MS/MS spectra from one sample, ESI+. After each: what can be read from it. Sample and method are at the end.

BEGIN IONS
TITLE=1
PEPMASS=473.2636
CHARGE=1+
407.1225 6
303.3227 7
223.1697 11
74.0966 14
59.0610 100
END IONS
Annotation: Unassigned. Retention 4.7 min.

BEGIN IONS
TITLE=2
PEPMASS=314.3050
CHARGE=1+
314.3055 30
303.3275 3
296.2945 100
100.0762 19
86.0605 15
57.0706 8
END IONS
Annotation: Likely formula C19H39NO2 ([M+H]+, ion C19H40NO2+). Retention 4.7 min.
Fragment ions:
  57.0706 = C4H9+
  86.0605 = C4H8NO+
  100.0762 = C5H10NO+
  296.2945 = C19H38NO+ (loss of H2O)
  314.3055 = C19H40NO2+ precursor

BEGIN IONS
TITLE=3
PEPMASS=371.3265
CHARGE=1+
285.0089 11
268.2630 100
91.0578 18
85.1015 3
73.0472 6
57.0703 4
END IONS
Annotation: Composition C21H43N2O3+; not identified further. Retention 4.8 min.
Fragment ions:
  57.0703 = C4H9+
  268.2630 = C17H34NO+ (loss of C4H9NO2)

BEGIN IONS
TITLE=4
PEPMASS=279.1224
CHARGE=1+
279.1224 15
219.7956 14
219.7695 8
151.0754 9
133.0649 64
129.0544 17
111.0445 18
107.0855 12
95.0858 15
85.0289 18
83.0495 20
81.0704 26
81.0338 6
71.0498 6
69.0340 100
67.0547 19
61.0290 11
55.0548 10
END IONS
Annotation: Composition C15H19O5+; not identified further. Retention 4.8 min.
Fragment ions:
  55.0548 = C4H7+
  61.0290 = C2H5O2+
  67.0547 = C5H7+
  69.0340 = C4H5O+
  71.0498 = C4H7O+
  81.0338 = C5H5O+ (loss of C10H14O4)
  81.0704 = C6H9+ (loss of C9H10O5)
  83.0495 = C5H7O+ (loss of C10H12O4)
  85.0289 = C4H5O2+ (loss of C11H14O3)
  95.0858 = C7H11+ (loss of C8H8O5)
  107.0855 = C8H11+ (loss of C7H8O5)
  111.0445 = C6H7O2+ (loss of C9H12O3)
  129.0544 = C6H9O3+ (loss of C9H10O2)
  133.0649 = C9H9O+ (loss of C6H10O4)
  151.0754 = C9H11O2+ (loss of C6H8O3)
  279.1224 = C15H19O5+ precursor

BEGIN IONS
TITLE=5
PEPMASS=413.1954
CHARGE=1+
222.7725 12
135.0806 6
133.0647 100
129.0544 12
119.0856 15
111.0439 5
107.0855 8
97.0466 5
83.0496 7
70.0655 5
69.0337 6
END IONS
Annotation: The ion is best explained as C24H29O6+. Retention 4.8 min.
Fragment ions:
  69.0337 = C4H5O+
  83.0496 = C5H7O+
  107.0855 = C8H11+
  111.0439 = C6H7O2+
  119.0856 = C9H11+
  129.0544 = C6H9O3+
  133.0647 = C9H9O+
  135.0806 = C9H11O+

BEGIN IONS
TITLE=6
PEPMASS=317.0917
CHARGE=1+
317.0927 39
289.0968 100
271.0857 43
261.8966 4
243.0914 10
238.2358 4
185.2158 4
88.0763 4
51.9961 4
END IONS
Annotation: Likely formula C19H12N2O3 ([M+H]+, ion C19H13N2O3+). Retention 4.8 min.
Chance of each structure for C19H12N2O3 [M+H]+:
  1-benzoyl-9H-pyrido[3,4-b]indole-3-carboxylic acid, O=C(O)c1cc2c([nH]c3ccccc32)c(C(=O)c2ccccc2)n1 (44%)
  O=Cc1c2[nH]c3ccc(O)cc3c2cc2[nH]c3ccc(O)cc3c12 (7%)
  O=Cc1c2[nH]c3ccc(O)cc3c2cc2[nH]c3c(O)cccc3c12 (7%)
  O=Cc1c2[nH]c3c(O)cccc3c2cc2[nH]c3ccc(O)cc3c12 (5%)
  other (37%)
Fragment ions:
  243.0914 = C17H11N2+ (loss of C2H2O3)
  289.0968 = C18H13N2O2+ (loss of CO)
  317.0927 = C19H13N2O3+ precursor

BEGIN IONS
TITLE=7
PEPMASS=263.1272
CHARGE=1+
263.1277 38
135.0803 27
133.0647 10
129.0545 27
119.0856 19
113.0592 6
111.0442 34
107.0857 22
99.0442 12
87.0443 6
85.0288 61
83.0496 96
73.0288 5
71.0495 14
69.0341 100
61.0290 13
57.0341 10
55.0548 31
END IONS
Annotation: Composition C15H19O4+; not identified further. Retention 4.9 min.
Fragment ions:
  55.0548 = C4H7+
  57.0341 = C3H5O+
  61.0290 = C2H5O2+
  69.0341 = C4H5O+ (loss of C11H14O3)
  71.0495 = C4H7O+ (loss of C11H12O3)
  73.0288 = C3H5O2+ (loss of C12H14O2)
  83.0496 = C5H7O+ (loss of C10H12O3)
  85.0288 = C4H5O2+ (loss of C11H14O2)
  87.0443 = C4H7O2+ (loss of C11H12O2)
  99.0442 = C5H7O2+ (loss of C10H12O2)
  107.0857 = C8H11+ (loss of C7H8O4)
  111.0442 = C6H7O2+ (loss of C9H12O2)
  113.0592 = C6H9O2+ (loss of C9H10O2)
  119.0856 = C9H11+ (loss of C6H8O4)
  129.0545 = C6H9O3+ (loss of C9H10O)
  133.0647 = C9H9O+ (loss of C6H10O3)
  135.0803 = C9H11O+ (loss of C6H8O3)
  263.1277 = C15H19O4+ precursor

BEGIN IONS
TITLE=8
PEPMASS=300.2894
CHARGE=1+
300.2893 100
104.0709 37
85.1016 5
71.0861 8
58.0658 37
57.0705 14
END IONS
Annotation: Composition C18H38NO2+; not identified further. Retention 5.0 min.
Chance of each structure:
  laurcetium, CCCCCCCCCCCC[N+](C)(C)CC(=O)OCC as [M]+ (6%)
  carboxymethyl-dimethyl-tetradecylazanium, CCCCCCCCCCCCCC[N+](C)(C)CC(=O)O as [M+H]+ (4%)
  other (90%)
Fragment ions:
  57.0705 = C4H9+
  58.0658 = C3H8N+
  71.0861 = C5H11+
  85.1016 = C6H13+
  104.0709 = C4H10NO2+ (loss of C14H28)
  300.2893 = C18H38NO2+ precursor

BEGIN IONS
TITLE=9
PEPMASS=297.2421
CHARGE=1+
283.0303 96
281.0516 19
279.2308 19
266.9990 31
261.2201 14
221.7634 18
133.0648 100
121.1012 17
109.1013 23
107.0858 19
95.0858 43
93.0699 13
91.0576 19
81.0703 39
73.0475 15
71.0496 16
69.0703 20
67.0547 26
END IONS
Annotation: Composition C18H33O3+; not identified further. Retention 5.0 min.
Fragment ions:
  67.0547 = C5H7+
  69.0703 = C5H9+
  71.0496 = C4H7O+
  81.0703 = C6H9+
  93.0699 = C7H9+
  95.0858 = C7H11+
  107.0858 = C8H11+ (loss of C10H22O3)
  109.1013 = C8H13+ (loss of C10H20O3)
  121.1012 = C9H13+ (loss of C9H20O3)
  133.0648 = C9H9O+ (loss of C9H24O2)

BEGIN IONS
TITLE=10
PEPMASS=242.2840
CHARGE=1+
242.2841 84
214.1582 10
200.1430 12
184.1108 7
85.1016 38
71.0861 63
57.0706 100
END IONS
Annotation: Composition C16H36N+; not identified further. Likely class: Organonitrogen compounds. Retention 5.1 min.
Fragment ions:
  57.0706 = C4H9+ (loss of C12H27N)
  71.0861 = C5H11+ (loss of C11H25N)
  85.1016 = C6H13+ (loss of C10H23N)
  242.2841 = C16H36N+ precursor

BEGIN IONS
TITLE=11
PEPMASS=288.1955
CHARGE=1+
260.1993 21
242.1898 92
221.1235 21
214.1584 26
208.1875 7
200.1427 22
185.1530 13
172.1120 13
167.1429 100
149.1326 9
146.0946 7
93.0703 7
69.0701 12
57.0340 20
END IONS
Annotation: Composition C18H26NO2+; not identified further. Retention 5.1 min.
Fragment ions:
  57.0340 = C3H5O+
  69.0701 = C5H9+
  93.0703 = C7H9+ (loss of C11H17NO2)
  149.1326 = C11H17+ (loss of C7H9NO2)
  167.1429 = C11H19O+ (loss of C7H7NO)
  172.1120 = C12H14N+ (loss of C6H12O2)
  185.1530 = C11H21O2+ (loss of C7H5N)
  200.1427 = C14H18N+ (loss of C4H8O2)
  214.1584 = C15H20N+ (loss of C3H6O2)
  242.1898 = C17H24N+ (loss of CH2O2)

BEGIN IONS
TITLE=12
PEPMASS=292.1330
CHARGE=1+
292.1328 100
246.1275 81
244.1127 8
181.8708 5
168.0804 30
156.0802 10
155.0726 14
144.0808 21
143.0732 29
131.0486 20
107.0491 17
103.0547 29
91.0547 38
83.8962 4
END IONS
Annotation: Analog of 3-phenyl-2-pyrrolylpropanoic acid (O=C(O)C(Cc1ccccc1)n1cccc1); mass difference +76.0313, +C6H4. Formula C19H17NO2, [M+H]+. Treat the relationship as a lead only. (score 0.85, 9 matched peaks). Retention 5.2 min.
Fragment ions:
  91.0547 = C7H7+
  103.0547 = C8H7+ (loss of C11H11NO2)
  107.0491 = C7H7O+ (loss of C12H11NO)
  131.0486 = C9H7O+ (loss of C10H11NO)
  144.0808 = C10H10N+ (loss of C9H8O2)
  155.0726 = C11H9N+•
  156.0802 = C11H10N+ (loss of C8H8O2)
  168.0804 = C12H10N+ (loss of C7H8O2)
  244.1127 = C18H14N+ (loss of CH4O2)
  246.1275 = C18H16N+ (loss of CH2O2)
  292.1328 = C19H18NO2+ precursor

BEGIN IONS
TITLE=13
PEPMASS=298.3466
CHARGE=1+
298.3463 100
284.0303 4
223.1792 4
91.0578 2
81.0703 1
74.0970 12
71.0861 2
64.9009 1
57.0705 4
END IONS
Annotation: Composition C20H44N+; not identified further. Likely class: Organonitrogen compounds. Retention 5.3 min.
Fragment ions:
  57.0705 = C4H9+
  71.0861 = C5H11+
  74.0970 = C4H12N+
  298.3463 = C20H44N+ precursor

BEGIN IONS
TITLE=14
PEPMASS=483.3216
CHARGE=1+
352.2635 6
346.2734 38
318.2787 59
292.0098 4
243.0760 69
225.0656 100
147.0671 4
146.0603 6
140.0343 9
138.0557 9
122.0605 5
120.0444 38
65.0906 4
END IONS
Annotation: Precursor ion composition C29H43N2O4+; no structure assigned. Retention 5.3 min.
Fragment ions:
  120.0444 = C7H6NO+
  122.0605 = C7H8NO+
  138.0557 = C7H8NO2+
  140.0343 = C6H6NO3+
  146.0603 = C9H8NO+
  225.0656 = C13H9N2O2+
  243.0760 = C13H11N2O3+
  318.2787 = C21H36NO+ (loss of C8H7NO3)
  346.2734 = C22H36NO2+ (loss of C7H7NO2)
  352.2635 = C24H34NO+ (loss of C5H9NO3)

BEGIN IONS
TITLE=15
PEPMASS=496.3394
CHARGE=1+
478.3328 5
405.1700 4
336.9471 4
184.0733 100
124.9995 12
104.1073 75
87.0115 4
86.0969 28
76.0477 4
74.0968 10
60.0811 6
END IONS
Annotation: LPC 16:0, C24H50NO7P, [M+H]+; lysophosphatidylcholine by its class-specific fragments. Branching and the place of the chain on the backbone are not determined. Retention 5.4 min.
Fragment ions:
  60.0811 = C3H10N+
  74.0968 = C4H12N+
  86.0969 = C5H12N+
  104.1073 = C5H14NO+
  124.9995 = C2H6O4P+
  184.0733 = C5H15NO4P+

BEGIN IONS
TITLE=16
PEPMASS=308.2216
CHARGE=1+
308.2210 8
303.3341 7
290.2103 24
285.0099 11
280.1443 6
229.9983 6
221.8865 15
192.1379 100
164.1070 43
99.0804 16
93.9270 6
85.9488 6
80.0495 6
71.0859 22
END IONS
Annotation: Likely formula C18H29NO3 ([M+H]+, ion C18H30NO3+). Retention 5.4 min.
Chance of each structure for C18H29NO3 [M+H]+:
  CCCCCc1ccc(C(=O)CCCCCCCC(=O)O)[nH]1 (in silico) (18%)
  other (82%)
Fragment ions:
  71.0859 = C5H11+
  80.0495 = C5H6N+
  99.0804 = C6H11O+
  164.1070 = C10H14NO+ (loss of C8H16O2)
  192.1379 = C12H18NO+ (loss of C6H12O2)
  308.2210 = C18H30NO3+ precursor

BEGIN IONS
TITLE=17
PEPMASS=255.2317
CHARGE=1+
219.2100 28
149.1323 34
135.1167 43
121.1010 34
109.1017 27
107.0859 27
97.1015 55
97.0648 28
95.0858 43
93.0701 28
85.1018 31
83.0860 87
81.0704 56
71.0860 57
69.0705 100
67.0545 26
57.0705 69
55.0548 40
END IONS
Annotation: Composition C16H31O2+; not identified further. Likely class: Fatty Acyls. Retention 5.4 min.
Fragment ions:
  55.0548 = C4H7+
  57.0705 = C4H9+ (loss of C12H22O2)
  67.0545 = C5H7+ (loss of C11H24O2)
  69.0705 = C5H9+ (loss of C11H22O2)
  71.0860 = C5H11+ (loss of C11H20O2)
  81.0704 = C6H9+ (loss of C10H22O2)
  83.0860 = C6H11+ (loss of C10H20O2)
  85.1018 = C6H13+ (loss of C10H18O2)
  93.0701 = C7H9+ (loss of C9H22O2)
  95.0858 = C7H11+ (loss of C9H20O2)
  97.0648 = C6H9O+ (loss of C10H22O)
  97.1015 = C7H13+ (loss of C9H18O2)
  107.0859 = C8H11+ (loss of C8H20O2)
  109.1017 = C8H13+ (loss of C8H18O2)
  121.1010 = C9H13+ (loss of C7H18O2)
  135.1167 = C10H15+ (loss of C6H16O2)
  219.2100 = C16H27+ (loss of 2 H2O)

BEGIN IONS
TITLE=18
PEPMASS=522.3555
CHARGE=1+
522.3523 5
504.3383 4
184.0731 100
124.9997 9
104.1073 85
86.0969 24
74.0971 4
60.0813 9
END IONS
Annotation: Lipid: LPC 18:1 (C26H52NO7P, [M+H]+). Retention 5.4 min.
Fragment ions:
  60.0813 = C3H10N+
  74.0971 = C4H12N+
  86.0969 = C5H12N+
  104.1073 = C5H14NO+
  124.9997 = C2H6O4P+
  184.0731 = C5H15NO4P+
  522.3523 = C26H53NO7P+ precursor

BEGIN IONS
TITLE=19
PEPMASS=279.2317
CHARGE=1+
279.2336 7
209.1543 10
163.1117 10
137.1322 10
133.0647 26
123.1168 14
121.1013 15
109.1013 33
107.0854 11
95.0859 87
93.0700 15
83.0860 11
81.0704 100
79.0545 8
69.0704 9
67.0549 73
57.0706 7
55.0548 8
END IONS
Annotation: Composition C18H31O2+; not identified further. Retention 5.5 min.
Fragment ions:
  55.0548 = C4H7+
  57.0706 = C4H9+
  67.0549 = C5H7+
  69.0704 = C5H9+
  79.0545 = C6H7+
  81.0704 = C6H9+ (loss of C12H22O2)
  83.0860 = C6H11+ (loss of C12H20O2)
  93.0700 = C7H9+ (loss of C11H22O2)
  95.0859 = C7H11+ (loss of C11H20O2)
  107.0854 = C8H11+ (loss of C10H20O2)
  109.1013 = C8H13+ (loss of C10H18O2)
  121.1013 = C9H13+ (loss of C9H18O2)
  123.1168 = C9H15+ (loss of C9H16O2)
  133.0647 = C9H9O+ (loss of C9H22O)
  137.1322 = C10H17+ (loss of C8H14O2)
  163.1117 = C11H15O+ (loss of C7H16O)
  209.1543 = C13H21O2+ (loss of C5H10)
  279.2336 = C18H31O2+ precursor

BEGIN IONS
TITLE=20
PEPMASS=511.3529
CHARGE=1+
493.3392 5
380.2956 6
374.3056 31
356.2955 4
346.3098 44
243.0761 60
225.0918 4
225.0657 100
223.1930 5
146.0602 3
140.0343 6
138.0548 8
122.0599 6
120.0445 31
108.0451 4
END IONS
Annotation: Formula only (level 4): C31H46N2O4, [M+H]+. Retention 5.5 min.
Fragment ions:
  120.0445 = C7H6NO+
  122.0599 = C7H8NO+
  138.0548 = C7H8NO2+
  140.0343 = C6H6NO3+
  225.0657 = C13H9N2O2+
  243.0761 = C13H11N2O3+
  346.3098 = C23H40NO+ (loss of C8H7NO3)
  374.3056 = C24H40NO2+ (loss of C7H7NO2)
  380.2956 = C26H38NO+ (loss of C5H9NO3)

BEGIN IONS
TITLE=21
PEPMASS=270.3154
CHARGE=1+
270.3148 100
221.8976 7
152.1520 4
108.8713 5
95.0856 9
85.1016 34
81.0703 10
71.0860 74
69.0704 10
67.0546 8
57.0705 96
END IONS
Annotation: Composition C18H40N+; not identified further. Likely class: Organonitrogen compounds. Retention 5.6 min.
Fragment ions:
  57.0705 = C4H9+
  69.0704 = C5H9+
  71.0860 = C5H11+ (loss of C13H29N)
  85.1016 = C6H13+ (loss of C12H27N)
  270.3148 = C18H40N+ precursor

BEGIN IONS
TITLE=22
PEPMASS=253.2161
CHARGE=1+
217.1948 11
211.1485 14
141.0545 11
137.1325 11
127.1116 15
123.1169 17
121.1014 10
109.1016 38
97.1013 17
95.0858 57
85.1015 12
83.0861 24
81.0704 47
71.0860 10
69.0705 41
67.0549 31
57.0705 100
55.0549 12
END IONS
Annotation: Composition C16H29O2+; not identified further. Retention 5.6 min.
Fragment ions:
  55.0549 = C4H7+ (loss of C12H22O2)
  57.0705 = C4H9+ (loss of C12H20O2)
  67.0549 = C5H7+ (loss of C11H22O2)
  69.0705 = C5H9+ (loss of C11H20O2)
  71.0860 = C5H11+ (loss of C11H18O2)
  81.0704 = C6H9+ (loss of C10H20O2)
  83.0861 = C6H11+ (loss of C10H18O2)
  85.1015 = C6H13+ (loss of C10H16O2)
  95.0858 = C7H11+ (loss of C9H18O2)
  97.1013 = C7H13+ (loss of C9H16O2)
  109.1016 = C8H13+ (loss of C8H16O2)
  121.1014 = C9H13+ (loss of C7H16O2)
  123.1169 = C9H15+ (loss of C7H14O2)
  127.1116 = C8H15O+ (loss of C8H14O)
  137.1325 = C10H17+ (loss of C6H12O2)
  217.1948 = C16H25+ (loss of 2 H2O)

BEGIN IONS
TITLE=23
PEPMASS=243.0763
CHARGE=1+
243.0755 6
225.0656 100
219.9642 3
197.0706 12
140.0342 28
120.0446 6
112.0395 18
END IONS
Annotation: Composition C13H11N2O3+; not identified further. Likely class: Benzene and substituted derivatives. Retention 5.6 min.
Fragment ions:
  112.0395 = C5H6NO2+ (loss of C8H5NO)
  120.0446 = C7H6NO+ (loss of C6H5NO2)
  140.0342 = C6H6NO3+ (loss of C7H5N)
  197.0706 = C12H9N2O+ (loss of CH2O2)
  225.0656 = C13H9N2O2+ (loss of H2O)
  243.0755 = C13H11N2O3+ precursor

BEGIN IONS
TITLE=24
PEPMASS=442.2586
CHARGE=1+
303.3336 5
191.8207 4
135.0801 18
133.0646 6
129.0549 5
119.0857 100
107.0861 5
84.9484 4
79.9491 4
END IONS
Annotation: Precursor ion composition C26H36NO5+; no structure assigned. Retention 5.6 min.
Fragment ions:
  107.0861 = C8H11+
  119.0857 = C9H11+
  129.0549 = C6H9O3+
  133.0646 = C9H9O+
  135.0801 = C9H11O+

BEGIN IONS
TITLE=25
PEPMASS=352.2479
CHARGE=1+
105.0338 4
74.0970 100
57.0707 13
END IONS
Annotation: Composition C20H34NO4+; not identified further. Retention 5.7 min.
Fragment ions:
  57.0707 = C4H9+
  74.0970 = C4H12N+

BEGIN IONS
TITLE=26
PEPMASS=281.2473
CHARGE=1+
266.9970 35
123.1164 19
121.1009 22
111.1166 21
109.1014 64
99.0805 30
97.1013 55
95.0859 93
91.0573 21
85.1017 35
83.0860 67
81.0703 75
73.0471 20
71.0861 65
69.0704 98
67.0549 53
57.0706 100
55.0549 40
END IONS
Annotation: Composition C18H33O2+; not identified further. Likely class: Fatty Acyls. Retention 5.8 min.
Chance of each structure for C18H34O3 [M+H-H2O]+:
  10-Oxooctadecanoic acid, CCCCCCCCC(=O)CCCCCCCCC(=O)O (30%)
  FA 18:1+1O, CCCCCCCCC1OC1CCCCCCCC(=O)O (3%)
  other (67%)
Fragment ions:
  55.0549 = C4H7+
  57.0706 = C4H9+
  67.0549 = C5H7+
  69.0704 = C5H9+
  71.0861 = C5H11+
  81.0703 = C6H9+
  83.0860 = C6H11+ (loss of C12H22O2)
  85.1017 = C6H13+ (loss of C12H20O2)
  95.0859 = C7H11+ (loss of C11H22O2)
  97.1013 = C7H13+ (loss of C11H20O2)
  99.0805 = C6H11O+ (loss of C12H22O)
  109.1014 = C8H13+ (loss of C10H20O2)
  111.1166 = C8H15+ (loss of C10H18O2)
  121.1009 = C9H13+ (loss of C9H20O2)
  123.1164 = C9H15+ (loss of C9H18O2)

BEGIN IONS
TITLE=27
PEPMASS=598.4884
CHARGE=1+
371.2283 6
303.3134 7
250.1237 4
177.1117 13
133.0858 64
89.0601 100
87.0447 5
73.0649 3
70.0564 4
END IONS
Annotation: Likely formula C31H64O9 ([M+NH4]+, ion C31H68NO9+). Retention 5.8 min.
Chance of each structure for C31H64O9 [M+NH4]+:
  CCCCCCCCCCCCCCCOCCOCCOCCOCCOCCOCCOCCOCCO (26%)
  CCCCCCCCCCCCCC(C)OCCOCCOCCOCCOCCOCCOCCOCCO (in silico) (5%)
  CC(C)CCCC(C)CCCC(C)CCOCCOCCOCCOCCOCCOCCOCCOCCO (4%)
  other (65%)
Fragment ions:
  87.0447 = C4H7O2+
  371.2283 = C16H35O9+

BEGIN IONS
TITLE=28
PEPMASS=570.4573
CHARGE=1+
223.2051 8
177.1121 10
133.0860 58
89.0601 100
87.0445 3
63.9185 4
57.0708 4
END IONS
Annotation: Likely formula C29H60O9 ([M+NH4]+, ion C29H64NO9+). Likely class: Organooxygen compounds. Retention 5.8 min.
Chance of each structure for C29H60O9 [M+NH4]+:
  CCCCCCCCCCCC(C)OCCOCCOCCOCCOCCOCCOCCOCCO (26%)
  CCCCCCCCCCCCCOCCOCCOCCOCCOCCOCCOCCOCCO (14%)
  CCCCCCCCCCC(CC)OCCOCCOCCOCCOCCOCCOCCOCCO (in silico) (4%)
  CCCCCCC(CCCCCC)OCCOCCOCCOCCOCCOCCOCCOCCO (in silico) (3%)
  other (53%)
Fragment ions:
  89.0601 = C4H9O2+
  133.0860 = C6H13O3+
  177.1121 = C8H17O4+
  223.2051 = C15H27O+

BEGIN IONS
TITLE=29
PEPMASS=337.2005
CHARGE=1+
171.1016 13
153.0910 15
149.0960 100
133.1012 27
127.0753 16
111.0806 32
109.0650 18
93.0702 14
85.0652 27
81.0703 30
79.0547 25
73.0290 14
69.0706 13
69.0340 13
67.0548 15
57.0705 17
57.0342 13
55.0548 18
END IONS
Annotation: Likely formula C19H28O5 ([M+H]+, ion C19H29O5+). Retention 5.8 min.
Fragment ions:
  55.0548 = C4H7+
  57.0342 = C3H5O+
  57.0705 = C4H9+
  67.0548 = C5H7+
  69.0340 = C4H5O+
  69.0706 = C5H9+
  73.0290 = C3H5O2+
  79.0547 = C6H7+
  81.0703 = C6H9+
  85.0652 = C5H9O+
  93.0702 = C7H9+
  109.0650 = C7H9O+
  111.0806 = C7H11O+
  127.0753 = C7H11O2+
  133.1012 = C10H13+
  149.0960 = C10H13O+ (loss of C9H16O4)
  153.0910 = C9H13O2+ (loss of C10H16O3)
  171.1016 = C9H15O3+ (loss of C10H14O2)

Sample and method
MS platform: Q Exactive HF
Run type: medium control
Dataset: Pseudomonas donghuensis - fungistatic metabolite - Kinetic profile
Keywords: Natural compounds, rhizobacteria, Membrane protein
Accession: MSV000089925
